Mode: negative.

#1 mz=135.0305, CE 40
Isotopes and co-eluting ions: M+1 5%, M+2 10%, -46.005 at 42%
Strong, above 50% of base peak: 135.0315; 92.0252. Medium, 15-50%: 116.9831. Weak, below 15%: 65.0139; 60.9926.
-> The ion is C5H3N4O-. tR 6.1 min.

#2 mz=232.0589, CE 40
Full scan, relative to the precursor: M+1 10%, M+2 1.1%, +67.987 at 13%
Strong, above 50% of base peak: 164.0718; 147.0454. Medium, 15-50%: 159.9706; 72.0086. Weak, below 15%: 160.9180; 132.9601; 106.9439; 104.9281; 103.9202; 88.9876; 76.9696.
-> [M-H+HCOONa]- of C9H11NO2: Phenylalanine, NC(Cc1ccccc1)C(=O)O. Class: Carboxylic acids and derivatives. Another ion of the same compound would help confirm this. tR 6.3 min.

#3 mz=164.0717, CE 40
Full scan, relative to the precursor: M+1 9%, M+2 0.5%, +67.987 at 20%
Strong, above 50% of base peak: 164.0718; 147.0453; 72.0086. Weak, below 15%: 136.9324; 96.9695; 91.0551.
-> Fragment formulas: 147.0453 C9H7O2-, 91.0551 C7H7-, 72.0086 C2H2NO2-. Phenylalanine, C9H11NO2, [M-H]-, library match (level 2). SMILES NC(Cc1ccccc1)C(=O)O. (Organic acids and derivatives / Carboxylic acids and derivatives) Possibly an in-source product of scan 2. tR 6.3 min.

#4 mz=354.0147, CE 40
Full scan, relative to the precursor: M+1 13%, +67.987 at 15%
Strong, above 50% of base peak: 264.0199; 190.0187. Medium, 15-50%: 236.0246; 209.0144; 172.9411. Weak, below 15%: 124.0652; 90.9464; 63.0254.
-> Main product ions: 264.0199 C8H12NO5P2-, 209.0144 C6H11O4P2-. Formula C10H15NO9P2 ([M-H]-), rings plus double bonds: 5. No structure assigned. tR 3.4 min.

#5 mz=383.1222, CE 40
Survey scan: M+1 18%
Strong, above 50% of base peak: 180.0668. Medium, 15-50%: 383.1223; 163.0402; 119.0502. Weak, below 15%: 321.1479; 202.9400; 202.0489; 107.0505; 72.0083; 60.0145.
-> Fragment formulas: 180.0668 C9H10NO3-, 163.0402 C9H7O3-. [2M+Na-2H]- of C9H11NO3. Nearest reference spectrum Tyrosine, c1(CC(N)C(=O)O)ccc(O)cc1; the fit is partial, so an isomer is as likely. Belongs to Organic acids and derivatives > Carboxylic acids and derivatives. tR 3.4 min.

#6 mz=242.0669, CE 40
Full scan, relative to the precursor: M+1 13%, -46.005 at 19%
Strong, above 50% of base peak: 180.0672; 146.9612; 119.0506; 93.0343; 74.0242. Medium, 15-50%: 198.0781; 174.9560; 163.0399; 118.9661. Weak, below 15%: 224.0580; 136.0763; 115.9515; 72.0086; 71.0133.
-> Main product ions: 198.0781 C9H12NO4-, 180.0672 C9H10NO3-, 163.0399 C9H7O3-, 119.0506 C8H7O-, 93.0343 C6H5O-, 74.0242 C2H4NO2-. The ion is C10H12NO6-. Class: Carboxylic acids and derivatives. tR 3.4 min.

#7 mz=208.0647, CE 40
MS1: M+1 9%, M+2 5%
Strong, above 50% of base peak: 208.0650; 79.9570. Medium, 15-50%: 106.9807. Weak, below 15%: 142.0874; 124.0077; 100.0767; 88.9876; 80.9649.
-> Assigned ions: 124.0077 C2H6NO3S-, 106.9807 C2H3O3S-, 100.0767 C5H10NO-, 80.9649 HO3S-. C7H14NO4S-; most likely C7H15NO4S as [M-H]-. No structure assigned. tR 6.1 min.

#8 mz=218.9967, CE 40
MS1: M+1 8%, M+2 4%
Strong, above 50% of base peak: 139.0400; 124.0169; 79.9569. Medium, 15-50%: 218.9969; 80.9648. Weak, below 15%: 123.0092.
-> Fragments: 139.0400 C7H7O3-, 80.9648 HO3S-. The ion is C7H7O6S-. Class: Organic sulfuric acids and derivatives. tR 6.3 min.

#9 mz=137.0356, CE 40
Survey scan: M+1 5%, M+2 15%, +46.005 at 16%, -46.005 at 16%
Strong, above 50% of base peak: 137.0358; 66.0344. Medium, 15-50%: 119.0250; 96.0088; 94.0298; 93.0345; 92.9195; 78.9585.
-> Peaks explained: 96.0088 C4H2NO2-, 94.0298 C5H4NO-, 66.0344 C4H4N-. The ion is C6H5N2O2-. tR 6.3 min.

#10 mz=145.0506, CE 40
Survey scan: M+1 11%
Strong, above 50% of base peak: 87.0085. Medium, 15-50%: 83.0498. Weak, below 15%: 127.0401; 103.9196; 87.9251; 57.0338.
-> Fragments: 87.0085 C3H3O3-, 83.0498 C5H7O-, 57.0338 C3H5O-. The ion is C6H9O4-. tR 3.7 min.

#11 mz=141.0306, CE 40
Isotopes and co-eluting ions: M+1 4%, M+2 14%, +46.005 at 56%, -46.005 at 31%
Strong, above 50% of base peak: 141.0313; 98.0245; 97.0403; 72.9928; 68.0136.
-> Main product ions: 98.0245 C4H4NO2-, 97.0403 C4H5N2O-, 72.9928 C2HO3-, 68.0136 C3H2NO-. The ion is C5H5N2O3-. tR 6.2 min.

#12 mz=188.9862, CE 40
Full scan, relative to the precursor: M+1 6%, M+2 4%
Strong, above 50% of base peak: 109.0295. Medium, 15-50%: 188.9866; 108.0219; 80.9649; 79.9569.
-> Peaks explained: 109.0295 C6H5O2-, 80.9649 HO3S-. The ion is C6H5O5S-. tR 4.0 min.

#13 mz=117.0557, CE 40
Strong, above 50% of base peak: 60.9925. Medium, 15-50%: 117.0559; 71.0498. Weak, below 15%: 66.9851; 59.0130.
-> Main product ions: 71.0498 C4H7O-, 60.9925 CHO3-. The ion is C5H9O3-. tR 4.9 min.

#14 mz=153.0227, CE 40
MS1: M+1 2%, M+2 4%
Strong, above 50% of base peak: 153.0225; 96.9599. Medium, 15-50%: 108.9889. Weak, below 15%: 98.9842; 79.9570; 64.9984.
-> C4H9O4S-; most likely C4H10O4S as [M-H]-. No structure assigned. Class: Organic sulfuric acids and derivatives. tR 5.5 min.
Possible structures for C4H10O4S [M-H]- (probability): Butyl hydrogen sulfate, CCCCOS(=O)(=O)O: 0.29; 2-methylpropyl hydrogen sulfate, CC(C)COS(=O)(=O)O: 0.05; none of these: 0.66

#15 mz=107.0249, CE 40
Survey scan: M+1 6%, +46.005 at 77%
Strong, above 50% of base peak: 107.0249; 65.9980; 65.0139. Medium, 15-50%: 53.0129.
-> Main product ions: 65.9980 C3NO-, 65.0139 C3HN2-. C5H3N2O-; most likely C5H4N2O as [M-H]-. No structure assigned. tR 6.3 min.
Possible structures for C5H4N2O [M-H]- (probability): 5-Methylisoxazole-3-carbonitrile, Cc1cc(C#N)no1: 0.13; none of these: 0.87

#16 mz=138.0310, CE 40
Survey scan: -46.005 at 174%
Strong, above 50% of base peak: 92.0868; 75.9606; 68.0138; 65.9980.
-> Fragment formulas: 68.0138 C3H2NO-, 65.9980 C3NO-. The ion is C5H4N3O2-. tR 6.2 min.

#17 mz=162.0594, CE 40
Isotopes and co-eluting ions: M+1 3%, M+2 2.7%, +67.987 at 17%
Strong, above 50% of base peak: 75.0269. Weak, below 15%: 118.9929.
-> C6H12NO2S-; most likely C6H13NO2S as [M-H]-. No structure assigned. tR 3.7 min.
Possible structures for C6H13NO2S [M-H]- (probability): Ethionine, CCSCCC(N)C(=O)O: 0.11; none of these: 0.89

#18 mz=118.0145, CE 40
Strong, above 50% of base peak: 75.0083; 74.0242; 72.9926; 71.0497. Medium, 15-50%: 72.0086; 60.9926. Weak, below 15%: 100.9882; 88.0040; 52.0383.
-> Main product ions: 75.0083 C2H3O3-, 74.0242 C2H4NO2-, 72.9926 C2HO3-. The ion is C3H4NO4-. tR 6.1 min.

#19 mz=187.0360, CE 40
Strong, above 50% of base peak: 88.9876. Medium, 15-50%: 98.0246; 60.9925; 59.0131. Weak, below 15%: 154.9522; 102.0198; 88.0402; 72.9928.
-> Fragments: 98.0246 C4H4NO2-, 88.9876 C2HO4-. The ion is C6H7N2O5-. tR 6.3 min.

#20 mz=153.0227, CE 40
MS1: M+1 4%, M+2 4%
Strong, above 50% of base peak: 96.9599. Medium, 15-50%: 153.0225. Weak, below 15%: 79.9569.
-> C4H9O4S-; most likely C4H10O4S as [M-H]-. No structure assigned. Class: Organic sulfuric acids and derivatives. tR 5.9 min.
Possible structures for C4H10O4S [M-H]- (probability): Butyl hydrogen sulfate, CCCCOS(=O)(=O)O: 0.29; 2-methylpropyl hydrogen sulfate, CC(C)COS(=O)(=O)O: 0.05; none of these: 0.66

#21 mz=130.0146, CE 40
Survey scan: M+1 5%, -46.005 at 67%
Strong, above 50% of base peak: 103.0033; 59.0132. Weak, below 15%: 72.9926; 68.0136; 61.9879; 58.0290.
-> Assigned ions: 103.0033 C3H3O4-, 59.0132 C2H3O2-. The ion is C4H4NO4-. tR 6.2 min.

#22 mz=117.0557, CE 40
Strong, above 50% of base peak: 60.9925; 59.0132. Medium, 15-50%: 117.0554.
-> The ion is C5H9O3-. tR 4.0 min.

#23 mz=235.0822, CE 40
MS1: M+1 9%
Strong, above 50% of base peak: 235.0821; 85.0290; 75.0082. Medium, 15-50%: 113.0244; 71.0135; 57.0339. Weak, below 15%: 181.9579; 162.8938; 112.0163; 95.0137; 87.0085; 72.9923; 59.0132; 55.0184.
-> Peaks explained: 113.0244 C5H5O3-, 85.0290 C4H5O2-, 75.0082 C2H3O3-, 71.0135 C3H3O2-, 57.0339 C3H5O-, 55.0184 C3H3O-. C9H15O7-; most likely C9H16O7 as [M-H]-. No structure assigned. Class: Organooxygen compounds. tR 5.3 min.

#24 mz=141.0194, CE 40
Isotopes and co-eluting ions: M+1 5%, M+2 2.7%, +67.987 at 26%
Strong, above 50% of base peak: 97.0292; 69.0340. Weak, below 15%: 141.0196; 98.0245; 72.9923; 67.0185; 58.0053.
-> Assigned ions: 97.0292 C5H5O2-, 69.0340 C4H5O-. C6H5O4-; most likely C6H6O4 as [M-H]-. No structure assigned. tR 6.3 min.
Possible structures for C6H6O4 [M-H]- (probability): 4-hydroxymuconic semialdehyde, O=CC=C(O)C=CC(=O)O: 0.12; 5-hydroxymethyl-2-furancarboxylic acid, O=C(O)c1ccc(CO)o1: 0.10; 2-hydroxy-6-oxohexa-2,4-dienoic acid, O=CC=CC=C(O)C(=O)O: 0.04; cis,cis-muconic acid, O=C(O)C=CC=CC(=O)O: 0.04; none of these: 0.70

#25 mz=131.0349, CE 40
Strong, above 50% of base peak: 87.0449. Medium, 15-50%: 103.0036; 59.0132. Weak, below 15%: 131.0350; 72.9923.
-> Peaks explained: 103.0036 C3H3O4-, 87.0449 C4H7O2-, 59.0132 C2H3O2-. C5H7O4-; most likely C5H8O4 as [M-H]-. No structure assigned. tR 6.1 min.

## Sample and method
Organism: Canis lupus familiaris
MS platform: Thermo Q Exactive Orbitrap
Material: serum
Sample: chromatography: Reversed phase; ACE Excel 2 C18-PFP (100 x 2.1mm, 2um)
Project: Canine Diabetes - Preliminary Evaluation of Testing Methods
